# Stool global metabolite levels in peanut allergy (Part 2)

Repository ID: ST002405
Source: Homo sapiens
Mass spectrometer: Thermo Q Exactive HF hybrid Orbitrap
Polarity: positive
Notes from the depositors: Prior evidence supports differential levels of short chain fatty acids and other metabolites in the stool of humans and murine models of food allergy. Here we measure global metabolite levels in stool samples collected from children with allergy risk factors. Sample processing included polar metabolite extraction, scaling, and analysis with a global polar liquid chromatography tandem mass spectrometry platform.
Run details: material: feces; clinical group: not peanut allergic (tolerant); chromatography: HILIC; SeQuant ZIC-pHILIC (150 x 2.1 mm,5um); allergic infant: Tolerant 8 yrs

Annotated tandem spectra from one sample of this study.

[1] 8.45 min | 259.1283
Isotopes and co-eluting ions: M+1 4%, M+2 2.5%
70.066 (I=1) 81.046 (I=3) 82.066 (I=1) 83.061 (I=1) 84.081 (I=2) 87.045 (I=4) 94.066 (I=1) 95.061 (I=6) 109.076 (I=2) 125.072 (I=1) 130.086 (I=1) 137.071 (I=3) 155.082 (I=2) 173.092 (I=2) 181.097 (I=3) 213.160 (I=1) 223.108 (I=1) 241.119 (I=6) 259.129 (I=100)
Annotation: Best ion formula, uncertain: C11H19N2O5+.
Peak assignments: m/z 259.129 precursor; m/z 241.119 C11H17N2O4+ (H2O lost); m/z 223.108 C11H15N2O3+ (2 H2O lost); m/z 181.097 C9H13N2O2+ (C2H6O3 lost); m/z 173.092 C7H13N2O3+ (C4H6O2 lost); m/z 155.082 C7H11N2O2+ (C4H8O3 lost); m/z 137.071 C7H9N2O+ (C4H10O4 lost); m/z 130.086 C6H12NO2+ (C5H7NO3 lost); m/z 125.072 C6H9N2O+ (C5H10O4 lost); m/z 109.076 C6H9N2+ (C5H10O5 lost); m/z 95.061 C5H7N2+ (C6H12O5 lost); m/z 94.066 C6H8N+ (C5H11NO5 lost); m/z 87.045 C4H7O2+ (C7H12N2O3 lost); m/z 84.081 C5H10N+ (C6H9NO5 lost); m/z 83.061 C4H7N2+ (C7H12O5 lost); m/z 82.066 C5H8N+ (C6H11NO5 lost); m/z 81.046 C4H5N2+ (C7H14O5 lost); m/z 70.066 C4H8N+ (C7H11NO5 lost)

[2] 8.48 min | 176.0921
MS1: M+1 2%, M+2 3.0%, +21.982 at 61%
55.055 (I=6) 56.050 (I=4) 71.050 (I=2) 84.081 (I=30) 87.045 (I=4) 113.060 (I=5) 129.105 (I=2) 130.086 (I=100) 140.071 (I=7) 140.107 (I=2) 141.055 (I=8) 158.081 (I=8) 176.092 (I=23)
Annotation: The ion is C7H14NO4+. Class: Carboxylic acids and derivatives.
Peak assignments: m/z 176.092 precursor; m/z 158.081 C7H12NO3+ (H2O lost); m/z 141.055 C7H9O3+ (H2O + NH3 lost); m/z 140.071 C7H10NO2+ (2 H2O lost); m/z 130.086 C6H12NO2+ (CH2O2 lost); m/z 113.060 C6H9O2+ (CH5NO2 lost); m/z 84.081 C5H10N+ (C2H4O4 lost); m/z 56.050 C3H6N+ (C4H8O4 lost); m/z 55.055 C4H7+ (C3H7NO4 lost)

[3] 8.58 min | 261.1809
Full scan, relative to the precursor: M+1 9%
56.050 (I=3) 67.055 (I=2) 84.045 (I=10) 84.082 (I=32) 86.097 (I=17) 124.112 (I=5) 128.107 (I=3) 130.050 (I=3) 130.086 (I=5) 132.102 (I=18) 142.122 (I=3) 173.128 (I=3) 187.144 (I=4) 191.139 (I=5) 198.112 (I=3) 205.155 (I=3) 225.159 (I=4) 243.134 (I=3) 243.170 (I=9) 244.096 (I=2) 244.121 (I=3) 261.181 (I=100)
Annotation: Best ion formula, uncertain: C12H25N2O4+. Class: Carboxylic acids and derivatives.
Peak assignments: m/z 261.181 precursor; m/z 243.170 C12H23N2O3+ (H2O lost); m/z 205.155 C9H21N2O3+ (C3H4O lost); m/z 198.112 C10H16NO3+ (C2H9NO lost); m/z 191.139 C8H19N2O3+ (C4H6O lost); m/z 187.144 C9H19N2O2+ (C3H6O2 lost); m/z 173.128 C8H17N2O2+ (C4H8O2 lost); m/z 142.122 C8H16NO+ (C4H9NO3 lost); m/z 132.102 C6H14NO2+ (C6H11NO2 lost); m/z 130.086 C6H12NO2+ (C6H13NO2 lost); m/z 130.050 C5H8NO3+ (C7H17NO lost); m/z 128.107 C7H14NO+ (C5H11NO3 lost); m/z 124.112 C8H14N+ (C4H11NO4 lost); m/z 86.097 C5H12N+ (C7H13NO4 lost); m/z 84.082 C5H10N+ (C7H15NO4 lost); m/z 84.045 C4H6NO+ (C8H19NO3 lost); m/z 67.055 C5H7+ (C7H18N2O4 lost); m/z 56.050 C3H6N+

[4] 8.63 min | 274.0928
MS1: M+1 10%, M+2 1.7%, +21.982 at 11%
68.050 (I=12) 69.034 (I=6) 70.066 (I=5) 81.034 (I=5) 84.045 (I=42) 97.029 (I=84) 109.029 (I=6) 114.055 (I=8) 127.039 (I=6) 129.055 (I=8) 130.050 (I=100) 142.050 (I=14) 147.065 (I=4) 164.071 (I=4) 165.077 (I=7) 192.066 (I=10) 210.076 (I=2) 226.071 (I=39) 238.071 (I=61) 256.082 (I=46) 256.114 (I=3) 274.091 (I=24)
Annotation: The ion is C11H16NO7+. Class: Carboxylic acids and derivatives.
Peak assignments: m/z 274.091 precursor; m/z 256.082 C11H14NO6+ (H2O lost); m/z 238.071 C11H12NO5+ (2 H2O lost); m/z 226.071 C10H12NO5+ (CH4O2 lost); m/z 192.066 C10H10NO3+ (CH6O4 lost); m/z 165.077 C6H13O5+ (C5H3NO2 lost); m/z 142.050 C6H8NO3+ (C5H8O4 lost); m/z 130.050 C5H8NO3+ (C6H8O4 lost); m/z 129.055 C6H9O3+ (C5H7NO4 lost); m/z 127.039 C6H7O3+ (C5H9NO4 lost); m/z 114.055 C5H8NO2+ (C6H8O5 lost); m/z 109.029 C6H5O2+ (C5H11NO5 lost); m/z 97.029 C5H5O2+ (C6H11NO5 lost); m/z 84.045 C4H6NO+ (C7H10O6 lost); m/z 81.034 C5H5O+ (C6H11NO6 lost); m/z 70.066 C4H8N+; m/z 69.034 C4H5O+; m/z 68.050 C4H6N+
Possible structures for C11H17NO8 [M+H-H2O]+ (probability): N-Fructosyl pyroglutamate, O=C(O)C1CCC(=O)N1CC1(O)OC(CO)C(O)C1O, p=0.12; O=C(O)C1CCC(=O)N1CC1(O)OCC(O)C(O)C1O, p=0.07; O=C(CN1C(=O)CCC1C(=O)O)C(O)C(O)C(O)CO, p=0.04; other, p=0.77

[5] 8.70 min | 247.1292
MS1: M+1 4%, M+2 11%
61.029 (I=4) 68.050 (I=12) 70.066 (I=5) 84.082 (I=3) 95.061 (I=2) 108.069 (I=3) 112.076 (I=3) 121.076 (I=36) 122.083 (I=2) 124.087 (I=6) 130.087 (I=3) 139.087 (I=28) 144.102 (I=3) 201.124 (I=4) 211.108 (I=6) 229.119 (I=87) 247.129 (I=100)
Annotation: Ion C10H19N2O5+, likely [M+H]+ of C10H18N2O5; structure open.
Peak assignments: m/z 247.129 precursor; m/z 229.119 C10H17N2O4+ (H2O lost); m/z 211.108 C10H15N2O3+ (2 H2O lost); m/z 201.124 C9H17N2O3+ (CH2O2 lost); m/z 139.087 C7H11N2O+ (C3H8O4 lost); m/z 121.076 C7H9N2+ (C3H10O5 lost); m/z 70.066 C4H8N+ (C6H11NO5 lost); m/z 68.050 C4H6N+ (C6H13NO5 lost); m/z 61.029 C2H5O2+ (C8H14N2O3 lost)

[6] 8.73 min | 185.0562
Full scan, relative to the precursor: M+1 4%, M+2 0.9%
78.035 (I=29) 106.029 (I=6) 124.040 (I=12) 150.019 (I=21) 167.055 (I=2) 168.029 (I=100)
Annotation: Ion C7H9N2O4+, likely [M+NH4]+ of C7H5NO4; structure open.
Peak assignments: m/z 168.029 C7H6NO4+ (NH3 lost); m/z 150.019 C7H4NO3+ (H2O + NH3 lost); m/z 124.040 C6H6NO2+ (CH3NO2 lost); m/z 106.029 C6H4NO+ (CH5NO3 lost); m/z 78.035 C5H4N+ (C2H5NO4 lost)
Possible structures for C7H5NO4 [M+NH4]+ (probability): 2-Nitrobenzoic acid, O=C(O)c1ccccc1[N+](=O)[O-], p=0.47; quinolinic acid, O=C(O)c1cccnc1C(=O)O, p=0.03; other, p=0.50

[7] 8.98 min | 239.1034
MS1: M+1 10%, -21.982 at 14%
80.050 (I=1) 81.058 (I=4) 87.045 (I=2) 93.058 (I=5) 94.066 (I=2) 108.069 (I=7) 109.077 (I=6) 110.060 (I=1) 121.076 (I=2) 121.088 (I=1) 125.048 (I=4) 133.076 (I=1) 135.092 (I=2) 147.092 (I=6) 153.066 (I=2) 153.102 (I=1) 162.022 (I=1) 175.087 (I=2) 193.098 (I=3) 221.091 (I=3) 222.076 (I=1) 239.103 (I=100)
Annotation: Ion C11H15N2O4+, likely [M+H]+ of C11H14N2O4; structure open. Class: Carboxylic acids and derivatives.
Peak assignments: m/z 239.103 precursor; m/z 222.076 C11H12NO4+ (NH3 lost); m/z 221.091 C11H13N2O3+ (H2O lost); m/z 193.098 C10H13N2O2+ (CH2O2 lost); m/z 175.087 C10H11N2O+ (CH2O2 + H2O lost); m/z 153.102 C8H13N2O+ (C3H2O3 lost); m/z 153.066 C7H9N2O2+ (C4H6O2 lost); m/z 147.092 C9H11N2+ (C2H4O4 lost); m/z 135.092 C8H11N2+ (C3H4O4 lost); m/z 133.076 C8H9N2+ (C3H6O4 lost); m/z 125.048 C6H7NO2+•; m/z 121.088 C8H11N+•; m/z 121.076 C7H9N2+ (C4H6O4 lost); m/z 110.060 C6H8NO+ (C5H7NO3 lost); m/z 109.077 C6H9N2+ (C5H6O4 lost); m/z 108.069 C6H8N2+•; m/z 94.066 C6H8N+ (C5H7NO4 lost); m/z 93.058 C6H7N+•; m/z 87.045 C4H7O2+ (C7H8N2O2 lost); m/z 80.050 C5H6N+ (C6H9NO4 lost)

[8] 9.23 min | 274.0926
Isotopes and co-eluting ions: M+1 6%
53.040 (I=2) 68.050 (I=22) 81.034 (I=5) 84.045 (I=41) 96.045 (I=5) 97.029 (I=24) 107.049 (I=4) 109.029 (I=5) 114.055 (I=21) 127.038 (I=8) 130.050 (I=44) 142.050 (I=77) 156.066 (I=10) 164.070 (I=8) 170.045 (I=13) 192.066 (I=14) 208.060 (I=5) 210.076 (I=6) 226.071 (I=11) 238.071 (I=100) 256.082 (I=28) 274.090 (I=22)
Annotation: The ion is C11H16NO7+.
Peak assignments: m/z 274.090 precursor; m/z 256.082 C11H14NO6+ (H2O lost); m/z 238.071 C11H12NO5+ (2 H2O lost); m/z 226.071 C10H12NO5+ (CH4O2 lost); m/z 210.076 C10H12NO4+ (CH2O2 + H2O lost); m/z 208.060 C10H10NO4+ (CH6O3 lost); m/z 192.066 C10H10NO3+ (CH6O4 lost); m/z 170.045 C7H8NO4+ (C4H8O3 lost); m/z 164.070 C9H10NO2+ (C2H6O5 lost); m/z 156.066 C7H10NO3+ (C4H6O4 lost); m/z 142.050 C6H8NO3+ (C5H8O4 lost); m/z 130.050 C5H8NO3+ (C6H8O4 lost); m/z 127.038 C6H7O3+ (C5H9NO4 lost); m/z 114.055 C5H8NO2+ (C6H8O5 lost); m/z 109.029 C6H5O2+ (C5H11NO5 lost); m/z 97.029 C5H5O2+ (C6H11NO5 lost); m/z 96.045 C5H6NO+ (C6H10O6 lost); m/z 84.045 C4H6NO+ (C7H10O6 lost); m/z 81.034 C5H5O+ (C6H11NO6 lost); m/z 68.050 C4H6N+
Possible structures for C11H17NO8 [M+H-H2O]+ (probability): N-Fructosyl pyroglutamate, O=C(O)C1CCC(=O)N1CC1(O)OC(CO)C(O)C1O, p=0.12; O=C(O)C1CCC(=O)N1CC1(O)OCC(O)C(O)C1O, p=0.07; O=C(CN1C(=O)CCC1C(=O)O)C(O)C(O)C(O)CO, p=0.04; other, p=0.77

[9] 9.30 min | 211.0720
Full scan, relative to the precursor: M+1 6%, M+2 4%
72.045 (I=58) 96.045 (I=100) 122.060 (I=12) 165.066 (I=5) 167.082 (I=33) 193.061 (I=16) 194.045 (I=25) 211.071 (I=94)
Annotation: The ion is C9H11N2O4+.
Peak assignments: m/z 211.071 precursor; m/z 194.045 C9H8NO4+ (NH3 lost); m/z 193.061 C9H9N2O3+ (H2O lost); m/z 167.082 C8H11N2O2+ (CO2 lost); m/z 165.066 C8H9N2O2+ (CH2O2 lost); m/z 122.060 C7H8NO+ (C2H3NO3 lost); m/z 96.045 C5H6NO+ (C4H5NO3 lost); m/z 72.045 C3H6NO+ (C6H5NO3 lost)

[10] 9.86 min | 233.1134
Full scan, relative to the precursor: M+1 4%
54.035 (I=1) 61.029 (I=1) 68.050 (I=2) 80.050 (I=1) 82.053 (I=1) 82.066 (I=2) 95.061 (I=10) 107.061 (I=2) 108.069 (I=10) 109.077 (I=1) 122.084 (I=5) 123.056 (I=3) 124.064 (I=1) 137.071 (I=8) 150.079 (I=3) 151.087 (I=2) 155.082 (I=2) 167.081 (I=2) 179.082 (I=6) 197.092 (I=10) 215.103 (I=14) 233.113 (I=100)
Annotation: Ion C9H17N2O5+, likely [M+H]+ of C9H16N2O5; structure open.
Peak assignments: m/z 233.113 precursor; m/z 215.103 C9H15N2O4+ (H2O lost); m/z 197.092 C9H13N2O3+ (2 H2O lost); m/z 179.082 C9H11N2O2+ (3 H2O lost); m/z 167.081 C8H11N2O2+ (CH6O3 lost); m/z 155.082 C7H11N2O2+ (C2H6O3 lost); m/z 151.087 C8H11N2O+ (CH6O4 lost); m/z 150.079 C8H10N2O+•; m/z 137.071 C7H9N2O+ (C2H8O4 lost); m/z 123.056 C6H7N2O+ (C3H10O4 lost); m/z 122.084 C7H10N2+•; m/z 109.077 C6H9N2+ (C3H8O5 lost); m/z 108.069 C6H8N2+•; m/z 107.061 C6H7N2+ (C3H10O5 lost); m/z 95.061 C5H7N2+ (C4H10O5 lost); m/z 82.066 C5H8N+ (C4H9NO5 lost); m/z 80.050 C5H6N+ (C4H11NO5 lost); m/z 68.050 C4H6N+ (C5H11NO5 lost); m/z 61.029 C2H5O2+ (C7H12N2O3 lost); m/z 54.035 C3H4N+ (C6H13NO5 lost)
Possible structures for C9H16N2O5 [M+H]+ (probability): CC(O)c1ncc(C(O)C(O)C(O)CO)[nH]1, p=0.38; other, p=0.62

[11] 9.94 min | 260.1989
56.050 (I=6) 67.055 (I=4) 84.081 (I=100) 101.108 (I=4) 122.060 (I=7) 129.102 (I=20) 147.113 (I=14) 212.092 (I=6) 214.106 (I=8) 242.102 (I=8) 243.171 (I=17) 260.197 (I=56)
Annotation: Putatively H-Lys-Leu-OH (C12H25N3O3, [M+H]+): CC(C)CC(NC(=O)C(N)CCCCN)C(=O)O A positional isomer or stereoisomer could give the same spectrum.
Peak assignments: m/z 260.197 precursor; m/z 243.171 C12H23N2O3+ (NH3 lost); m/z 147.113 C6H15N2O2+ (C6H11NO lost); m/z 129.102 C6H13N2O+ (C6H13NO2 lost); m/z 101.108 C5H13N2+ (C7H13NO3 lost); m/z 84.081 C5H10N+ (C7H16N2O3 lost); m/z 67.055 C5H7+ (C7H19N3O3 lost); m/z 56.050 C3H6N+

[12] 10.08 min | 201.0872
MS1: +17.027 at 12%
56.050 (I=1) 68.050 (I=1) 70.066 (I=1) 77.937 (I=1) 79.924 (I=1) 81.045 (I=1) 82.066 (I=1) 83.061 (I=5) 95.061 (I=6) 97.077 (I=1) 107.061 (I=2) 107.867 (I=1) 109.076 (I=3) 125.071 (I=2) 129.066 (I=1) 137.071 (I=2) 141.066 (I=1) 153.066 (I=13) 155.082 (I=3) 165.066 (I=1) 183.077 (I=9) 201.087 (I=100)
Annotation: The ion is C8H13N2O4+.
Peak assignments: m/z 201.087 precursor; m/z 183.077 C8H11N2O3+ (H2O lost); m/z 165.066 C8H9N2O2+ (2 H2O lost); m/z 155.082 C7H11N2O2+ (CH2O2 lost); m/z 153.066 C7H9N2O2+ (CH4O2 lost); m/z 141.066 C6H9N2O2+ (C2H4O2 lost); m/z 137.071 C7H9N2O+ (CH2O2 + H2O lost); m/z 129.066 C5H9N2O2+ (C3H4O2 lost); m/z 125.071 C6H9N2O+ (C2H4O3 lost); m/z 109.076 C6H9N2+ (C2H4O4 lost); m/z 107.061 C6H7N2+ (C2H6O4 lost); m/z 97.077 C5H9N2+ (C3H4O4 lost); m/z 95.061 C5H7N2+ (C3H6O4 lost); m/z 83.061 C4H7N2+ (C4H6O4 lost); m/z 82.066 C5H8N+ (C3H5NO4 lost); m/z 81.045 C4H5N2+ (C4H8O4 lost); m/z 70.066 C4H8N+ (C4H5NO4 lost); m/z 68.050 C4H6N+ (C4H7NO4 lost); m/z 56.050 C3H6N+ (C5H7NO4 lost)
Possible structures for C8H12N2O4 [M+H]+ (probability): mannoimidazole, OCC1C(O)C(O)C(O)c2nccn21, p=0.11; OCc1cnc2n1CC(O)C(O)C2O, p=0.06; Methyl n-acetyl allosamine, C=NC1=NC2C(O)C(O)C(CO)C2O1, p=0.05; OCC1C(O)C(O)C(O)c2cncn21, p=0.04; Cc1cnn(C(CO)(CO)C(=O)O)c1, p=0.03; other, p=0.71

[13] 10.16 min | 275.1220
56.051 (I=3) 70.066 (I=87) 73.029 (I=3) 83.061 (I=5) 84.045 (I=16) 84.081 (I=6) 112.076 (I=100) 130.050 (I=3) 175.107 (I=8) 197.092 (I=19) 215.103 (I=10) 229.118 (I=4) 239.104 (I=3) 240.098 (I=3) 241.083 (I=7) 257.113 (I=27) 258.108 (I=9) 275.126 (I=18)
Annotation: Ion C11H19N2O6+, likely [M+H]+ of C11H18N2O6; structure open. Class: Carboxylic acids and derivatives.
Peak assignments: m/z 275.126 precursor; m/z 257.113 C11H17N2O5+ (H2O lost); m/z 241.083 C10H13N2O5+ (CH6O lost); m/z 215.103 C9H15N2O4+ (C2H4O2 lost); m/z 197.092 C9H13N2O3+ (C2H6O3 lost); m/z 175.107 C7H15N2O3+ (C4H4O3 lost); m/z 112.076 C6H10NO+ (C5H9NO5 lost); m/z 84.081 C5H10N+ (C6H9NO6 lost); m/z 84.045 C4H6NO+ (C7H13NO5 lost); m/z 83.061 C4H7N2+ (C7H12O6 lost); m/z 70.066 C4H8N+
Possible structures for C11H18N2O6 [M+H]+ (probability): CC(=O)NCCCC(NC(=O)CCC(=O)O)C(=O)O (in silico), p=0.19; CC(=O)NC(CCCNC(=O)CCC(=O)O)C(=O)O (in silico), p=0.05; other, p=0.76

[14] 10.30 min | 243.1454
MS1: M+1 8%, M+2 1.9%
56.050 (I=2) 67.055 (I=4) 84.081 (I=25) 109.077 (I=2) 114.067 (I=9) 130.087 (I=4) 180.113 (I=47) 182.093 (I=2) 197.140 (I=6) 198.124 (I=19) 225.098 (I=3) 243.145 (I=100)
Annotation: Ion C10H19N4O3+, likely [M+H]+ of C10H18N4O3; structure open. Class: Carboxylic acids and derivatives.
Peak assignments: m/z 243.145 precursor; m/z 198.124 C9H16N3O2+ (CH3NO lost); m/z 197.140 C9H17N4O+ (CH2O2 lost); m/z 182.093 C8H12N3O2+ (C2H7NO lost); m/z 180.113 C9H14N3O+ (CH5NO2 lost); m/z 130.087 C6H12NO2+ (C4H7N3O lost); m/z 114.067 C4H8N3O+ (C6H11NO2 lost); m/z 109.077 C6H9N2+ (C4H10N2O3 lost); m/z 84.081 C5H10N+ (C5H9N3O3 lost); m/z 67.055 C5H7+ (C5H12N4O3 lost); m/z 56.050 C3H6N+ (C7H13N3O3 lost)
Possible structures for C10H18N4O3 [M+H]+ (probability): CC1NC(=NCCCCC(N)C(=O)O)NC1=O (in silico), p=0.11; CC1N=C(N)N(CCCCC(N)C(=O)O)C1=O (in silico), p=0.03; other, p=0.86

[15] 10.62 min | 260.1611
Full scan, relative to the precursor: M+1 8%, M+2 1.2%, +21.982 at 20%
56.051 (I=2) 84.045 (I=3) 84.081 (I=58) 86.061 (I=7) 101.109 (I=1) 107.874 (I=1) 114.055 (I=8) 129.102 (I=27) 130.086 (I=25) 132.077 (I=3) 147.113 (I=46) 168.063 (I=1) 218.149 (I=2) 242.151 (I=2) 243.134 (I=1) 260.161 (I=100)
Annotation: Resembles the [M+H]+ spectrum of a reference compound (NC(CCCCNC(=O)CCC(N)C(=O)O)C(=O)O, m/z 276.1554); the precursor differs by -O. Formula C11H21N3O4, [M+H]+. Likely change: one oxygen fewer (a deoxy form). Treat the relationship as a lead only.
Peak assignments: m/z 260.161 precursor; m/z 243.134 C11H19N2O4+ (NH3 lost); m/z 242.151 C11H20N3O3+ (H2O lost); m/z 147.113 C6H15N2O2+ (C5H7NO2 lost); m/z 130.086 C6H12NO2+ (C5H10N2O2 lost); m/z 129.102 C6H13N2O+ (C5H9NO3 lost); m/z 114.055 C5H8NO2+ (C6H14N2O2 lost); m/z 101.109 C5H13N2+ (C6H9NO4 lost); m/z 86.061 C4H8NO+ (C7H14N2O3 lost); m/z 84.081 C5H10N+ (C6H12N2O4 lost); m/z 84.045 C4H6NO+ (C7H16N2O3 lost); m/z 56.051 C3H6N+

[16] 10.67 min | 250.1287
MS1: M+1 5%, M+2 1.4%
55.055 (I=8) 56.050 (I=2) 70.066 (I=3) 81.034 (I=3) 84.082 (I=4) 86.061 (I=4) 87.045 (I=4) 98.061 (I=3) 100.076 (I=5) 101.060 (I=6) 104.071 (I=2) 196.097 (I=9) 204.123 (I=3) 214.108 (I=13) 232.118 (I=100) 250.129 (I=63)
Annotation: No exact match. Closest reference: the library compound, CCNC(C=O)C(O)C(O)C(O)CO ([M+H]+ 208.1179), shifted by +42.0106 (+C2H2O). So [M+H]+ of C10H19NO6. The formula is firmer than the structure.
Peak assignments: m/z 250.129 precursor; m/z 232.118 C10H18NO5+ (H2O lost); m/z 214.108 C10H16NO4+ (2 H2O lost); m/z 196.097 C10H14NO3+ (3 H2O lost); m/z 100.076 C5H10NO+ (C5H10O5 lost); m/z 86.061 C4H8NO+ (C6H12O5 lost); m/z 84.082 C5H10N+ (C5H10O6 lost)

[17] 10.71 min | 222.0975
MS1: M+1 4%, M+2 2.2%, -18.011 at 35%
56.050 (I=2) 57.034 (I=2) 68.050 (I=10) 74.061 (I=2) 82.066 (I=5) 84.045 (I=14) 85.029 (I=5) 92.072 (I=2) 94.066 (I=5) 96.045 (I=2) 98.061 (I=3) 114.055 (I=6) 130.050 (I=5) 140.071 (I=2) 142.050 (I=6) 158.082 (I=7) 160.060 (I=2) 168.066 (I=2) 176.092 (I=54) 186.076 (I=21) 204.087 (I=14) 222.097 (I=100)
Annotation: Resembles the [M+H]+ spectrum of a known compound (O=C(O)CCCC(NCC(O)CO)C(=O)O, m/z 236.1129); the precursor differs by -CH2. That gives C8H15NO6 ([M+H]+). Likely change: one CH2 fewer (demethylated form or lower homolog). Treat the relationship as a lead only.
Peak assignments: m/z 222.097 precursor; m/z 204.087 C8H14NO5+ (H2O lost); m/z 186.076 C8H12NO4+ (2 H2O lost); m/z 176.092 C7H14NO4+ (CH2O2 lost); m/z 168.066 C8H10NO3+ (3 H2O lost); m/z 160.060 C6H10NO4+ (C2H6O2 lost); m/z 158.082 C7H12NO3+ (CH2O2 + H2O lost); m/z 142.050 C6H8NO3+ (C2H8O3 lost); m/z 140.071 C7H10NO2+ (CH6O4 lost); m/z 130.050 C5H8NO3+ (C3H8O3 lost); m/z 114.055 C5H8NO2+ (C3H8O4 lost); m/z 98.061 C5H8NO+ (C3H8O5 lost); m/z 96.045 C5H6NO+ (C3H10O5 lost); m/z 84.045 C4H6NO+ (C4H10O5 lost); m/z 74.061 C3H8NO+ (C5H8O5 lost); m/z 56.050 C3H6N+ (C5H10O6 lost)

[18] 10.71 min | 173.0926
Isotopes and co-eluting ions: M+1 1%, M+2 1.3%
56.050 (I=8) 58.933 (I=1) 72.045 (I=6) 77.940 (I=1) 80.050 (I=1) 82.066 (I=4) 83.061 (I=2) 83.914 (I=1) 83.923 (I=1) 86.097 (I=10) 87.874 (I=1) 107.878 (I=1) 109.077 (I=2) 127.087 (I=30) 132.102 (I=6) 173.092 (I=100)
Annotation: Ion C7H13N2O3+, likely [M+H]+ of C7H12N2O3; structure open. Class: Carboxylic acids and derivatives.
Peak assignments: m/z 173.092 precursor; m/z 127.087 C6H11N2O+ (CH2O2 lost); m/z 109.077 C6H9N2+ (CH2O2 + H2O lost); m/z 86.097 C5H12N+ (C2HNO3 lost); m/z 83.061 C4H7N2+ (C3H6O3 lost); m/z 82.066 C5H8N+ (C2H5NO3 lost); m/z 72.045 C3H6NO+ (C4H7NO2 lost); m/z 56.050 C3H6N+ (C4H7NO3 lost)

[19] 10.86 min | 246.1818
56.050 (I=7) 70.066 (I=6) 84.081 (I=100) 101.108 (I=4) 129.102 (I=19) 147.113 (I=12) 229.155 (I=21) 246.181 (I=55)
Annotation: Ion C11H24N3O3+, likely [M+H]+ of C11H23N3O3; structure open. Class: Carboxylic acids and derivatives.
Peak assignments: m/z 246.181 precursor; m/z 229.155 C11H21N2O3+ (NH3 lost); m/z 147.113 C6H15N2O2+ (C5H9NO lost); m/z 129.102 C6H13N2O+ (C5H11NO2 lost); m/z 84.081 C5H10N+ (C6H14N2O3 lost); m/z 70.066 C4H8N+ (C7H16N2O3 lost); m/z 56.050 C3H6N+ (C8H18N2O3 lost)
Possible structures for C11H23N3O3 [M+H]+ (probability): Lysylvaline, CC(C)C(NC(=O)C(N)CCCCN)C(=O)O, p=0.30; Valyllysine, CC(C)C(N)C(=O)NC(CCCCN)C(=O)O, p=0.05; other, p=0.65

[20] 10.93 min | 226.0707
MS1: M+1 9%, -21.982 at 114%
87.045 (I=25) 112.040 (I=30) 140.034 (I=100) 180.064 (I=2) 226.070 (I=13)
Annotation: Ion C10H12NO5+, likely [M+H]+ of C10H11NO5; structure open. Class: Pyridines and derivatives.
Peak assignments: m/z 226.070 precursor; m/z 140.034 C6H6NO3+ (C4H6O2 lost); m/z 112.040 C5H6NO2+ (C5H6O3 lost); m/z 87.045 C4H7O2+ (C6H5NO3 lost)
Possible structures for C10H11NO5 [M+H]+ (probability): O=C(O)CCCOC(=O)c1cccnc1O (in silico), p=0.14; other, p=0.86

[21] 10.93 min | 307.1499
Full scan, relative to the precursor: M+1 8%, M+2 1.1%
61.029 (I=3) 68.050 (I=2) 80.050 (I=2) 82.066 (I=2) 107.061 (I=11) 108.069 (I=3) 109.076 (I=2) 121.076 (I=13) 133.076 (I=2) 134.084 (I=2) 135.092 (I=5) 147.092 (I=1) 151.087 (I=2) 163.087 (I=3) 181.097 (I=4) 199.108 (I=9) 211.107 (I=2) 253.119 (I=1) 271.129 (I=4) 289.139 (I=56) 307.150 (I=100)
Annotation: Ion C12H23N2O7+; neutral C12H22N2O7, RDBE 3; structure open.
Peak assignments: m/z 307.150 precursor; m/z 289.139 C12H21N2O6+ (H2O lost); m/z 271.129 C12H19N2O5+ (2 H2O lost); m/z 199.108 C9H15N2O3+ (C3H8O4 lost); m/z 181.097 C9H13N2O2+ (C3H10O5 lost); m/z 163.087 C9H11N2O+ (C3H12O6 lost); m/z 135.092 C8H11N2+ (C4H12O7 lost); m/z 133.076 C8H9N2+ (C4H14O7 lost); m/z 121.076 C7H9N2+ (C5H14O7 lost); m/z 107.061 C6H7N2+; m/z 68.050 C4H6N+; m/z 61.029 C2H5O2+

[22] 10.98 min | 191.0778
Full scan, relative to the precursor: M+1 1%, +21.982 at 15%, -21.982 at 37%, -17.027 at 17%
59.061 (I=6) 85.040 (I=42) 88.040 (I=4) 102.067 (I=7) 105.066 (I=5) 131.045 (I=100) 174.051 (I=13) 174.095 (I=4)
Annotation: Ion C5H11N4O4+, likely [M+H]+ of C5H10N4O4; structure open. Class: Carboxylic acids and derivatives.
Peak assignments: m/z 174.051 C5H8N3O4+ (NH3 lost); m/z 131.045 C4H7N2O3+ (CH4N2O lost); m/z 105.066 C3H9N2O2+ (C2H2N2O2 lost); m/z 102.067 C3H8N3O+ (C2H3NO3 lost); m/z 85.040 C3H5N2O+ (C2H6N2O3 lost); m/z 59.061 C2H7N2+ (C3H4N2O4 lost)
Possible structures for C5H10N4O4 [M+H]+ (probability): 2,3-bis(carbamoylamino)propanoic acid, NC(=O)NCC(NC(N)=O)C(=O)O (in silico), p=0.11; NC(=O)NC(=O)NCC(N)C(=O)O (in silico), p=0.09; other, p=0.80

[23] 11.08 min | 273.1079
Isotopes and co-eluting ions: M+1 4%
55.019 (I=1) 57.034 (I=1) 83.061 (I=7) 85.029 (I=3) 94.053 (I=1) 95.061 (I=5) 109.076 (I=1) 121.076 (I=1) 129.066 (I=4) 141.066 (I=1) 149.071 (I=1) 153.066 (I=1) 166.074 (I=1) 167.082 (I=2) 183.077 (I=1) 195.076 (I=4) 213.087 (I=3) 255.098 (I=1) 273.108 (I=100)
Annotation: Best ion formula, uncertain: C11H17N2O6+.
Peak assignments: m/z 273.108 precursor; m/z 255.098 C11H15N2O5+ (H2O lost); m/z 213.087 C9H13N2O4+ (C2H4O2 lost); m/z 195.076 C9H11N2O3+ (C2H6O3 lost); m/z 183.077 C8H11N2O3+ (C3H6O3 lost); m/z 167.082 C8H11N2O2+ (C3H6O4 lost); m/z 166.074 C8H10N2O2+•; m/z 153.066 C7H9N2O2+ (C4H8O4 lost); m/z 149.071 C8H9N2O+ (C3H8O5 lost); m/z 141.066 C6H9N2O2+ (C5H8O4 lost); m/z 129.066 C5H9N2O2+ (C6H8O4 lost); m/z 121.076 C7H9N2+ (C4H8O6 lost); m/z 109.076 C6H9N2+ (C5H8O6 lost); m/z 95.061 C5H7N2+ (C6H10O6 lost); m/z 94.053 C5H6N2+•; m/z 85.029 C4H5O2+ (C7H12N2O4 lost); m/z 83.061 C4H7N2+ (C7H10O6 lost); m/z 57.034 C3H5O+; m/z 55.019 C3H3O+

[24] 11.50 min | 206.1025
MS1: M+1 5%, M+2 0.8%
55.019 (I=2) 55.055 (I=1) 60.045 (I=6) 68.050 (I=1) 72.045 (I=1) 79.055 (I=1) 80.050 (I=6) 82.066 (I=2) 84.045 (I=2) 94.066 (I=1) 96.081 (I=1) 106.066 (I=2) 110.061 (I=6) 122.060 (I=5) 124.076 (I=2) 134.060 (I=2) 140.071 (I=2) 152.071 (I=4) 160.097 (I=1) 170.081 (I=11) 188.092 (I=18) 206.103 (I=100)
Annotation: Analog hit: Kanosamine | NC(C(O)C=O)C(O)C(O)CO | [M+H]+ | delta +26.0157 | +C2H2. Formula C8H15NO5, [M+H]+. The scaffold is a hypothesis.
Peak assignments: m/z 206.103 precursor; m/z 188.092 C8H14NO4+ (H2O lost); m/z 170.081 C8H12NO3+ (2 H2O lost); m/z 152.071 C8H10NO2+ (3 H2O lost); m/z 140.071 C7H10NO2+ (CH6O3 lost); m/z 134.060 C8H8NO+ (H8O4 lost); m/z 124.076 C7H10NO+ (CH6O4 lost); m/z 122.060 C7H8NO+ (CH8O4 lost); m/z 110.061 C6H8NO+ (C2H8O4 lost); m/z 106.066 C7H8N+ (CH8O5 lost); m/z 96.081 C6H10N+ (C2H6O5 lost); m/z 94.066 C6H8N+ (C2H8O5 lost); m/z 84.045 C4H6NO+ (C4H10O4 lost); m/z 82.066 C5H8N+ (C3H8O5 lost); m/z 80.050 C5H6N+ (C3H10O5 lost); m/z 79.055 C6H7+ (C2H9NO5 lost); m/z 72.045 C3H6NO+ (C5H10O4 lost); m/z 68.050 C4H6N+ (C4H10O5 lost); m/z 60.045 C2H6NO+ (C6H10O4 lost); m/z 55.055 C4H7+ (C4H9NO5 lost); m/z 55.019 C3H3O+ (C5H13NO4 lost)

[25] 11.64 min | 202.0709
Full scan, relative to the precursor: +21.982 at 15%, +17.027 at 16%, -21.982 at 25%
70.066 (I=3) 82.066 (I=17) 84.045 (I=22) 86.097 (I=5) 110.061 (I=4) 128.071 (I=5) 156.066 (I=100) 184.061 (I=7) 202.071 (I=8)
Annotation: Best ion formula, uncertain: C8H12NO5+. Class: Carboxylic acids and derivatives.
Peak assignments: m/z 202.071 precursor; m/z 184.061 C8H10NO4+ (H2O lost); m/z 156.066 C7H10NO3+ (CH2O2 lost); m/z 128.071 C6H10NO2+ (C2H2O3 lost); m/z 110.061 C6H8NO+ (C2H4O4 lost); m/z 86.097 C5H12N+ (C3O5 lost); m/z 84.045 C4H6NO+ (C4H6O4 lost); m/z 82.066 C5H8N+ (C3H4O5 lost)
Possible structures for C8H11NO5 [M+H]+ (probability): 1-(1-carboxyethyl)-5-oxopyrrolidine-2-carboxylic acid, CC(C(=O)O)N1C(=O)CCC1C(=O)O, p=0.15; 1-(1-carboxyethyl)-5-oxopyrrolidine-3-carboxylic acid, CC(C(=O)O)N1CC(C(=O)O)CC1=O, p=0.08; other, p=0.77
